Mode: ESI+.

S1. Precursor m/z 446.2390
70.0652 (4, C4H8N+), 71.0604 (17, C3H7N2+), 72.0807 (14, C4H10N+), 86.0963 (19, C5H12N+), 99.0552 (89, C4H7N2O+), 118.0861 (12, C5H12NO2+), 120.0807 (6, C8H10N+), 130.0650 (41, C9H8N+), 132.0807 (62, C9H10N+), 143.1184 (4), 158.0842 (18, C10H10N2+•), 158.0969 (5, C11H12N+), 159.0915 (50, C10H11N2+), 168.0810 (5, C12H10N+), 169.0759 (17, C11H9N2+), 170.0599 (19, C11H8NO+), 185.1073 (12, C12H13N2+), 187.0864 (78, C11H11N2O+), 189.1231 (21, C8H17N2O3+), 212.1026 (15, C9H14N3O3+), 213.1019 (8, C13H13N2O+), 230.1284 (49, C13H16N3O+), 258.1233 (100, C14H16N3O2+), 271.0598 (9, C15H11O5+), 329.1601 (20, C17H21N4O3+), 375.2034 (3)
ID: Likely formula C22H31N5O5 ([M+H]+, ion C22H32N5O5+). Class: Polypeptides. Elutes at 248 s.
Candidates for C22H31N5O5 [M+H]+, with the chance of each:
- CC(N)C(=O)NC(Cc1c[nH]c2ccccc12)C(=O)NC(C)C(=O)NC(C(=O)O)C(C)C (in silico) (0.21)
- not listed (0.79)

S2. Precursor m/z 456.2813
69.0698 (8, C5H9+), 70.0651 (24, C4H8N+), 86.0963 (100, C5H12N+), 87.0551 (8, C3H7N2O+), 96.0806 (4), 98.0235 (4, C4H4NO2+), 116.0705 (18, C5H10NO2+), 120.0807 (5, C8H10N+), 138.0911 (3), 141.1021 (18, C7H13N2O+), 155.1177 (20, C8H15N2O+), 183.1127 (13, C9H15N2O2+), 200.1391 (61, C9H18N3O2+), 228.1339 (54, C10H18N3O3+), 229.1542 (15, C11H21N2O3+), 280.1904 (6, C16H26NO3+), 341.2174 (24, C16H29N4O4+)
ID: Likely formula C21H37N5O6 ([M+H]+, ion C21H38N5O6+). Elutes at 249 s.

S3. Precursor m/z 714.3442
56.0497 (5, C3H6N+), 70.0651 (15, C4H8N+), 72.0807 (3), 74.0600 (15, C3H8NO+), 84.0443 (7, C4H6NO+), 86.0963 (41, C5H12N+), 101.0709 (13, C4H9N2O+), 119.0490 (8, C8H7O+), 120.0807 (100, C8H10N+), 136.0757 (67, C8H10NO+), 142.1228 (6, C8H16NO+), 143.1179 (5, C7H15N2O+), 177.1022 (18, C10H13N2O+), 187.1440 (48, C9H19N2O2+), 205.0970 (11, C11H13N2O2+), 215.1388 (19, C10H19N2O3+), 221.0919 (6, C11H13N2O3+), 280.1293 (6), 337.1502 (6), 368.1596 (6, C20H22N3O4+), 378.2007 (4), 417.2142 (3), 435.2219 (6), 500.2133 (17, C24H30N5O7+), 554.2935 (6), 564.2798 (5), 582.2922 (6, C30H40N5O7+), 714.3361 (5)
ID: Likely formula C34H47N7O10 ([M+H]+, ion C34H48N7O10+). Class: Polypeptides. Elutes at 252 s.
Candidates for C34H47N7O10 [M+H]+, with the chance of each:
- CC(C)CC(NC(=O)C(N)C(C)O)C(=O)NC(Cc1ccc(O)cc1)C(=O)NCC(=O)NC(Cc1ccccc1)C(=O)NC(CC(N)=O)C(=O)O (in silico) (0.17)
- not listed (0.83)

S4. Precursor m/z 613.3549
55.0544 (8, C4H7+), 70.0651 (100, C4H8N+), 72.0807 (90, C4H10N+), 84.0444 (5, C4H6NO+), 84.0807 (6, C5H10N+), 86.0963 (36, C5H12N+), 102.0550 (4, C4H8NO2+), 110.0713 (10, C5H8N3+), 118.0860 (8, C5H12NO2+), 120.0810 (6, C8H10N+), 129.1022 (3), 136.0759 (7, C8H10NO+), 143.1178 (30, C7H15N2O+), 171.1127 (17, C8H15N2O2+), 181.0493 (5, C9H9O4+), 181.0969 (7, C9H13N2O2+), 209.0920 (4, C10H13N2O3+), 215.1388 (85, C10H19N2O3+), 225.1598 (4, C12H21N2O2+), 229.1181 (9, C10H17N2O4+), 270.1812 (17, C13H24N3O3+), 326.1689 (6), 344.1819 (6, C15H26N3O6+), 371.2277 (7), 399.2228 (19, C18H31N4O6+), 613.3630 (5)
ID: Likely formula C28H48N6O9 ([M+H]+, ion C28H49N6O9+). Elutes at 246 s.

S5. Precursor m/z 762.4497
55.0544 (3), 60.0559 (10), 69.0697 (4), 70.0651 (51, C4H8N+), 72.0807 (32, C4H10N+), 84.0444 (4, C4H6NO+), 84.0807 (4), 86.0963 (92, C5H12N+), 110.0714 (6, C5H8N3+), 112.0870 (6, C5H10N3+), 115.0866 (7, C5H11N2O+), 116.0705 (13, C5H10NO2+), 120.0807 (63, C8H10N+), 129.1024 (3), 130.0653 (3), 130.0973 (5, C5H12N3O+), 158.0923 (16, C6H12N3O2+), 175.0866 (3), 175.1187 (28, C6H15N4O2+), 185.1647 (22, C10H21N2O+), 190.0976 (10, C10H12N3O+), 213.1599 (8, C11H21N2O2+), 229.1183 (3), 235.1086 (7), 305.1607 (7, C15H21N4O3+), 322.1866 (32), 762.4491 (100, precursor)
ID: The ion is C36H60N9O9+. Elutes at 252 s.

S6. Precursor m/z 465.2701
70.0651 (5, C4H8N+), 72.0807 (29, C4H10N+), 86.0963 (17, C5H12N+), 119.0491 (6, C8H7O+), 120.0806 (13, C8H10N+), 132.1017 (9, C6H14NO2+), 136.0756 (100, C8H10NO+), 203.1388 (16, C9H19N2O3+), 235.1437 (37, C13H19N2O2+), 263.1385 (23, C14H19N2O3+), 334.1756 (7, C17H24N3O4+)
ID: Likely formula C23H36N4O6 ([M+H]+, ion C23H37N4O6+). Elutes at 245 s.

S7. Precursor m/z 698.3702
70.0651 (100, C4H8N+), 72.0807 (10, C4H10N+), 84.0440 (4), 84.0806 (5, C5H10N+), 86.0963 (12, C5H12N+), 98.0599 (4), 110.0713 (10, C5H8N3+), 120.0808 (4, C8H10N+), 126.0549 (5, C6H8NO2+), 127.0864 (44, C6H11N2O+), 155.0813 (33, C7H11N2O2+), 169.1330 (6, C9H17N2O+), 252.1334 (8, C12H18N3O3+), 323.2070 (8), 351.2016 (11), 438.2350 (5, C20H32N5O6+), 498.2906 (5), 567.2767 (7, C25H39N6O9+), 698.3699 (21, precursor)
ID: Likely formula C31H51N7O11 ([M+H]+, ion C31H52N7O11+). Class: Polypeptides. Elutes at 240 s.
Candidates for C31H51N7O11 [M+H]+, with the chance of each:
- CCC(C)C(NC(=O)C(CCC(=O)O)NC(=O)C(CO)NC(=O)C(NC(=O)C1CCCN1C(=O)C1CCCN1C(=O)CN)C(C)C)C(=O)O (in silico) (0.07)
- CC(C)CC(NC(=O)C(CCC(=O)O)NC(=O)C(CO)NC(=O)C(NC(=O)C1CCCN1C(=O)C1CCCN1C(=O)CN)C(C)C)C(=O)O (in silico) (0.06)
- not listed (0.87)

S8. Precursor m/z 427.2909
70.0651 (100, C4H8N+), 72.0807 (27, C4H10N+), 86.0963 (20, C5H12N+), 116.0706 (4), 185.1647 (7, C10H21N2O+), 213.1594 (4), 215.1387 (76, C10H19N2O3+), 229.1542 (9, C11H21N2O3+)
ID: Likely formula C21H38N4O5 ([M+H]+, ion C21H39N4O5+). Class: Polypeptides. Elutes at 247 s.
Candidates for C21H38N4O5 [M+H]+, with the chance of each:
- CC(C)CC(NC(=O)C(N)C(C)C)C(=O)N1CCCC1C(=O)NC(C(=O)O)C(C)C (0.15)
- CCC(C)C(NC(=O)C(N)C(C)C)C(=O)N1CCCC1C(=O)NC(C(=O)O)C(C)C (in silico) (0.07)
- not listed (0.78)

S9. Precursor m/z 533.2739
56.0497 (15, C3H6N+), 61.0108 (10, C2H5S+), 68.0495 (7, C4H6N+), 69.0699 (7, C5H9+), 70.0651 (41, C4H8N+), 72.0807 (58, C4H10N+), 74.0599 (16, C3H8NO+), 84.0444 (8, C4H6NO+), 84.0807 (11, C5H10N+), 86.0963 (100, C5H12N+), 87.0552 (74, C3H7N2O+), 102.0549 (7, C4H8NO2+), 104.0527 (9, C4H10NS+), 110.0712 (8, C5H8N3+), 113.0708 (100, C5H9N2O+), 120.0806 (24, C8H10N+), 143.1178 (8, C7H15N2O+), 159.0918 (8, C10H11N2+), 161.0742 (34, C6H13N2OS+), 183.1126 (9, C9H15N2O2+), 187.1077 (8, C8H15N2O3+), 189.0691 (21), 200.1389 (20, C9H18N3O2+), 201.1232 (13, C9H17N2O3+), 228.1341 (8, C10H18N3O3+), 303.1114 (45, C11H19N4O4S+), 388.2008 (24, C16H30N5O4S+), 416.1942 (12)
ID: Likely formula C22H40N6O7S ([M+H]+, ion C22H41N6O7S+). Class: Carboxylic acids and derivatives. Elutes at 245 s.
Candidates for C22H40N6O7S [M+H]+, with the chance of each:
- CCC(C)C(NC(=O)C(CC(N)=O)NC(=O)C(CCSC)NC(=O)CN)C(=O)NC(C(=O)O)C(C)C (in silico) (0.16)
- not listed (0.84)

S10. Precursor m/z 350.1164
87.0262 (5, C4H7S+), 114.0371 (55, C5H8NS+), 120.0807 (15, C8H10N+), 160.0425 (100, C6H10NO2S+), 191.0814 (7, C10H11N2O2+), 191.1176 (4)
ID: Likely formula C16H19N3O4S ([M+H]+, ion C16H20N3O4S+). Elutes at 255 s.
Candidates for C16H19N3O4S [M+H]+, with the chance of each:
- Ampicillin, CC1(C)SC2C(NC(=O)C(N)c3ccccc3)C(=O)N2C1C(=O)O (0.30)
- CC1(C)SC(C2NC(=O)C(c3ccccc3)NC2=O)NC1C(=O)O (0.13)
- not listed (0.57)

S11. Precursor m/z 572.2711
60.0445 (8, C2H6NO+), 70.0651 (15, C4H8N+), 72.0807 (14, C4H10N+), 86.0964 (13, C5H12N+), 87.0552 (7, C3H7N2O+), 91.0540 (5, C7H7+), 107.0489 (7, C7H7O+), 118.0862 (3), 119.0491 (5, C8H7O+), 120.0807 (100, C8H10N+), 136.0756 (92, C8H10NO+), 144.0805 (9, C10H10N+), 162.0911 (6, C10H12NO+), 184.0714 (5, C7H10N3O3+), 189.1024 (4), 193.0970 (45, C10H13N2O2+), 207.1125 (34, C11H15N2O2+), 221.0914 (17, C11H13N2O3+), 235.1071 (27, C12H15N2O3+), 265.1541 (19, C14H21N2O3+), 290.1131 (17, C14H16N3O4+), 308.1235 (14, C14H18N3O5+), 352.1861 (6, C17H26N3O5+), 392.1611 (4, C22H22N3O4+), 409.1862 (10), 437.1806 (12, C23H25N4O5+), 554.2573 (4)
ID: Likely formula C28H37N5O8 ([M+H]+, ion C28H38N5O8+). Elutes at 251 s.
Candidates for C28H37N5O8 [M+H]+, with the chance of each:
- CC(C)C(NC(=O)C(Cc1ccccc1)NC(=O)C(CO)NC(=O)C(Cc1ccc(O)cc1)NC(=O)CN)C(=O)O (in silico) (0.21)
- not listed (0.79)

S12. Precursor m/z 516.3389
70.0651 (21, C4H8N+), 72.0807 (9, C4H10N+), 86.0963 (100, C5H12N+), 120.0807 (6, C8H10N+), 127.0864 (8, C6H11N2O+), 155.0813 (7, C7H11N2O2+), 157.1335 (10, C8H17N2O+), 185.1284 (11, C9H17N2O2+), 199.1803 (21, C11H23N2O+), 227.1751 (17, C12H23N2O2+), 290.1704 (4, C12H24N3O5+), 298.2122 (23, C15H28N3O3+), 383.3013 (3), 411.2949 (5, C21H39N4O4+)
ID: Likely formula C24H45N5O7 ([M+H]+, ion C24H46N5O7+). Elutes at 251 s.

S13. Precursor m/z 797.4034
70.0651 (100, C4H8N+), 72.0807 (13, C4H10N+), 84.0443 (14, C4H6NO+), 84.0807 (3), 86.0961 (7, C5H12N+), 102.0548 (14, C4H8NO2+), 115.0862 (5, C5H11N2O+), 116.0704 (5, C5H10NO2+), 130.0498 (5, C5H8NO3+), 141.0656 (3), 141.1021 (24, C7H13N2O+), 143.1179 (3), 169.0607 (6, C7H9N2O3+), 169.0970 (33, C8H13N2O2+), 181.0964 (3), 186.1237 (3), 187.0711 (4), 215.1385 (15, C10H19N2O3+), 227.1026 (5, C10H15N2O4+), 268.1653 (6, C13H22N3O3+), 397.2092 (4), 466.1927 (4), 482.2964 (5), 484.2022 (4), 555.2761 (5), 583.2712 (55, C25H39N6O10+), 797.4037 (3, precursor)
ID: Likely formula C35H56N8O13 ([M+H]+, ion C35H57N8O13+). Class: Polypeptides. Elutes at 240 s.

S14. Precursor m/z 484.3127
70.0651 (100, C4H8N+), 86.0963 (46, C5H12N+), 98.0598 (5, C5H8NO+), 141.1021 (23, C7H13N2O+), 157.1335 (8, C8H17N2O+), 169.0970 (30, C8H13N2O2+), 183.1490 (15, C10H19N2O+), 185.1283 (6, C9H17N2O2+), 203.1387 (5, C9H19N2O3+), 211.1437 (21, C11H19N2O2+), 282.1807 (26, C14H24N3O3+), 367.2698 (10, C19H35N4O3+), 371.2281 (10, C17H31N4O5+), 395.2645 (13, C20H35N4O4+ loss of C3H7NO2), 484.3120 (32, precursor)
ID: Likely formula C23H41N5O6 ([M+H]+, ion C23H42N5O6+). Class: Polypeptides. Elutes at 245 s.
Candidates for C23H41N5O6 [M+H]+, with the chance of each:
- CCC(C)C(N)C(=O)N1CCCC1C(=O)NC(C)C(=O)NC(C(=O)NC(C)C(=O)O)C(C)CC (in silico) (0.09)
- CCC(C)C(NC(=O)C(C)NC(=O)C1CCCN1C(=O)C(N)CC(C)C)C(=O)NC(C)C(=O)O (in silico) (0.03)
- not listed (0.88)

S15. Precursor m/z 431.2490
70.0651 (54, C4H8N+), 72.0807 (5, C4H10N+), 84.0443 (11, C4H6NO+), 84.0807 (10, C5H10N+), 86.0963 (100, C5H12N+), 102.0548 (10, C4H8NO2+), 104.0525 (5), 129.0660 (3), 129.1022 (5, C6H13N2O+), 130.0860 (4, C6H12NO2+), 132.1019 (7, C6H14NO2+), 136.0755 (8, C8H10NO+), 143.1178 (31, C7H15N2O+), 147.1126 (5, C6H15N2O2+), 153.1021 (11, C8H13N2O+), 171.1126 (21, C8H15N2O2+), 197.1284 (11, C10H17N2O2+), 201.1050 (7), 201.1230 (9, C9H17N2O3+), 203.1385 (4, C9H19N2O3+), 229.1199 (3), 233.1281 (6, C13H17N2O2+), 243.1334 (19, C11H19N2O4+), 255.0647 (6), 261.1461 (4), 300.1545 (7, C13H22N3O5+), 374.7061 (12), 375.2077 (3)
ID: Likely formula C19H34N4O7 ([M+H]+, ion C19H35N4O7+). Class: Polypeptides. Elutes at 251 s.

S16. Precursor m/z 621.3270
55.0544 (8, C4H7+), 56.0497 (9, C3H6N+), 69.0698 (7, C5H9+), 70.0650 (48, C4H8N+), 72.0807 (56, C4H10N+), 74.0599 (32, C3H8NO+), 84.0442 (15, C4H6NO+), 84.0805 (12, C5H10N+), 86.0963 (100, C5H12N+), 110.0711 (9, C5H8N3+), 120.0807 (42, C8H10N+), 129.1019 (8, C6H13N2O+), 130.0862 (20, C6H12NO2+), 141.0657 (12, C6H9N2O2+), 143.1178 (21, C7H15N2O+), 159.0917 (9, C10H11N2+), 177.0547 (9), 185.0919 (42, C8H13N2O3+), 200.1395 (7, C9H18N3O2+), 203.1028 (11), 242.1130 (29, C10H16N3O4+), 249.1259 (15, C10H21N2O3S+), 260.1235 (18, C10H18N3O5+), 345.2118 (25), 373.2079 (27, C16H29N4O6+), 454.2648 (7, C21H36N5O6+), 472.2754 (16, C21H38N5O7+), 621.3259 (12, precursor)
ID: Likely formula C26H48N6O9S ([M+H]+, ion C26H49N6O9S+). Class: Carboxylic acids and derivatives. Elutes at 247 s.

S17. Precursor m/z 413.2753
70.0651 (100, C4H8N+), 86.0963 (26, C5H12N+), 157.1339 (4), 183.1491 (4, C10H19N2O+), 229.1543 (74, C11H21N2O3+)
ID: Likely formula C20H36N4O5 ([M+H]+, ion C20H37N4O5+). Class: Polypeptides. Elutes at 243 s.

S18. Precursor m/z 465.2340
70.0651 (4, C4H8N+), 86.0963 (100, C5H12N+), 88.0392 (7, C3H6NO2+), 91.0664 (4), 120.0807 (37, C8H10N+), 136.0755 (3), 151.0390 (4, C8H7O3+), 157.1335 (44, C8H17N2O+), 166.0861 (17, C9H12NO2+), 175.0864 (5, C10H11N2O+), 185.1283 (21, C9H17N2O2+), 200.0703 (6, C12H10NO2+), 229.1176 (4), 235.1073 (6, C12H15N2O3+), 246.0753 (3), 263.1017 (4, C13H15N2O4+), 281.1129 (40, C13H17N2O5+), 300.1551 (17, C13H22N3O5+)
ID: Likely formula C22H32N4O7 ([M+H]+, ion C22H33N4O7+). Class: Polypeptides. Elutes at 253 s.
Candidates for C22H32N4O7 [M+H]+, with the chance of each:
- CC(C)CC(NC(=O)C(C)N)C(=O)NC(CC(=O)O)C(=O)NC(Cc1ccccc1)C(=O)O (in silico) (0.14)
- CCC(C)C(NC(=O)C(C)N)C(=O)NC(CC(=O)O)C(=O)NC(Cc1ccccc1)C(=O)O (in silico) (0.03)
- not listed (0.83)

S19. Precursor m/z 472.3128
69.0699 (7, C5H9+), 70.0651 (14, C4H8N+), 72.0807 (12, C4H10N+), 83.0603 (14, C4H7N2+), 84.0443 (20, C4H6NO+), 86.0963 (100, C5H12N+), 101.0708 (6, C4H9N2O+), 120.0808 (4), 129.0657 (8, C5H9N2O2+), 141.0656 (4), 152.1069 (4), 169.1331 (3), 196.1442 (17, C10H18N3O+), 197.1284 (12, C10H17N2O2+), 214.1548 (11, C10H20N3O2+), 224.1389 (8, C11H18N3O2+), 225.1226 (3), 231.1699 (6, C11H23N2O3+), 242.1496 (20, C11H20N3O3+), 270.1799 (4), 338.2065 (5, C17H28N3O4+), 355.2327 (9, C17H31N4O4+), 454.3019 (8, C22H40N5O5+ loss of H2O)
ID: Likely formula C22H41N5O6 ([M+H]+, ion C22H42N5O6+). Elutes at 254 s.

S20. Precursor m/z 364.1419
55.0544 (17, C4H7+), 70.0651 (78, C4H8N+), 71.0684 (19), 72.0807 (32, C4H10N+), 76.0214 (34, C2H6NS+), 83.0854 (13, C6H11+), 86.0963 (26, C5H12N+), 93.0698 (13, C7H9+), 97.1011 (12, C7H13+), 105.0005 (15, C3H5O2S+), 109.0283 (25, C6H5O2+), 114.0008 (13, C4H4NOS+), 120.0805 (30, C8H10N+), 122.0269 (100, C3H8NO2S+), 133.1010 (19, C10H13+), 156.0112 (14, C6H6NO2S+), 161.0956 (15, C11H13O+), 202.0163 (21, C7H8NO4S+), 215.1391 (13), 216.1424 (18, C11H22NOS+), 225.1123 (39, C12H17O4+), 229.0890 (68, C11H17O3S+), 275.0943 (13, C12H19O5S+ loss of C3H7NO2), 282.1152 (37, C14H20NO3S+ loss of CH6O4), 300.1259 (14, C14H22NO4S+ loss of CH2O2 + H2O), 318.1363 (11, C14H24NO5S+ loss of CH2O2), 328.1203 (36, C15H22NO5S+ loss of 2 H2O), 364.1418 (79, precursor)
ID: Likely formula C15H25NO7S ([M+H]+, ion C15H26NO7S+). Class: Carboxylic acids and derivatives. Elutes at 243 s.
Candidates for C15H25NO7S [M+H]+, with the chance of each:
- NC(CSC(CC(=O)CCCCCCCC(=O)O)C(=O)O)C(=O)O (in silico) (0.17)
- not listed (0.83)

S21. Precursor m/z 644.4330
70.0651 (4), 75.0551 (6, C2H7N2O+), 84.0807 (20, C5H10N+), 86.0963 (100, C5H12N+), 110.0710 (7, C5H8N3+), 129.1021 (10, C6H13N2O+), 130.0861 (12, C6H12NO2+), 143.1177 (33, C7H15N2O+), 147.1126 (14, C6H15N2O2+), 171.1125 (11, C8H15N2O2+), 187.1440 (10, C9H19N2O2+), 197.1283 (5, C10H17N2O2+), 215.1386 (7, C10H19N2O3+), 260.1963 (5, C12H26N3O3+), 361.2434 (5, C16H33N4O5+), 367.2325 (5), 385.2440 (4), 480.3140 (4, C19H42N7O7+), 644.4325 (72, precursor)
ID: Likely formula C30H57N7O8 ([M+H]+, ion C30H58N7O8+). Class: Carboxylic acids and derivatives. Elutes at 243 s.

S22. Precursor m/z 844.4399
60.0445 (6, C2H6NO+), 70.0651 (100, C4H8N+), 84.0443 (24, C4H6NO+), 86.0963 (24, C5H12N+), 90.0549 (4, C3H8NO2+), 101.0708 (13, C4H9N2O+), 102.0549 (8, C4H8NO2+), 129.0658 (8, C5H9N2O2+), 157.0969 (9, C7H13N2O2+), 167.0816 (4, C8H11N2O2+), 173.1283 (20, C8H17N2O2+), 185.0916 (6, C8H13N2O3+), 196.1444 (5, C10H18N3O+), 197.1284 (8, C10H17N2O2+), 199.1075 (18, C9H15N2O3+), 201.1231 (5, C9H17N2O3+), 227.1023 (20, C10H15N2O4+), 240.0978 (5, C10H14N3O4+), 244.1279 (4), 314.1343 (4), 355.1603 (16), 468.2437 (6), 557.2916 (29), 642.3076 (5, C27H44N7O11+), 644.3233 (7, C27H46N7O11+), 737.3815 (5, C33H53N8O11+), 755.3909 (9, C33H55N8O12+ loss of C3H7NO2), 844.4405 (7, precursor)
ID: Likely formula C36H61N9O14 ([M+H]+, ion C36H62N9O14+). Class: Polypeptides. Elutes at 241 s.

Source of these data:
Source: Mus musculus
MS platform: Q Exactive
Sample metadata: extract: 70% methanol; material: cecum
Study: BAAT knockout mouse metabolome
